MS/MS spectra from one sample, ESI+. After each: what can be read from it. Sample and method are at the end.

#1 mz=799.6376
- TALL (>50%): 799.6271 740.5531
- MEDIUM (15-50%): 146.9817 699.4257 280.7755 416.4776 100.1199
No confident match or formula.

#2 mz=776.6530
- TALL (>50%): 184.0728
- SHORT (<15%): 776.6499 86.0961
C44H91NO7P+; most likely C44H90NO7P as [M+H]+. No structure assigned. Class: Glycerophospholipids.

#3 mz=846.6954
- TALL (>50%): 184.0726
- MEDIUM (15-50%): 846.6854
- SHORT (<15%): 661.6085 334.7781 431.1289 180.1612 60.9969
Peaks explained: 661.6085 C43H81O4+, 184.0726 C5H15NO4P+. PC 40:0, C48H96NO8P, [M+H]+; phosphatidylcholine by its class-specific fragments.

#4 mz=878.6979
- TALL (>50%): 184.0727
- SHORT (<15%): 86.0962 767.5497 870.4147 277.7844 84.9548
Lipid: PC O-44:5 (C52H96NO7P, [M+H]+). Only the total of carbons and double bonds is known.

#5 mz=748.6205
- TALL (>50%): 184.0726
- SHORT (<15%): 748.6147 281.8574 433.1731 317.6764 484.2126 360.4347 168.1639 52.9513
[M+H]+ of PC O-34:0, C42H86NO7P (rule-based lipid annotation). Sum composition; the individual chains are not resolved.

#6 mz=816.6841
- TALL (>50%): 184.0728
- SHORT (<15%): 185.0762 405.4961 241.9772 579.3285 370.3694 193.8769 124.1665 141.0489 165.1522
ether phosphatidylcholine; PC O-39:1; C47H94NO7P; [M+H]+.

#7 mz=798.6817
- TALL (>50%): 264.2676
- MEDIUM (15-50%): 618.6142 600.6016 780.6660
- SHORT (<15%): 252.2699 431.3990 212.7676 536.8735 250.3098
Fragment formulas: 780.6660 C47H90NO7+, 618.6142 C41H80NO2+, 264.2676 C18H34N+. Fragments are those of a hexosylceramide. Mass fits HexCer 18:1;O2/23:0, C47H91NO8, as [M+H]+.

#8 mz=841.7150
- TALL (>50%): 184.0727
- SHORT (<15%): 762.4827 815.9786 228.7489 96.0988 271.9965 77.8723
[M+H]+ of SM 44:2;O2, C49H97N2O6P (rule-based lipid annotation).

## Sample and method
Organism: Homo sapiens
Acquired on: Thermo Q Exactive Orbitrap
Extract: butanol-methanol 1:1
Strain: CWR22res
Genotype: THEM6 overexpression
Material: prostate cancer cells
Run details: condition: CWR22res_T6_OE; chromatography: Reversed phase; Acquity CSH C18 (100 x 2.1mm, 1.7um)
Data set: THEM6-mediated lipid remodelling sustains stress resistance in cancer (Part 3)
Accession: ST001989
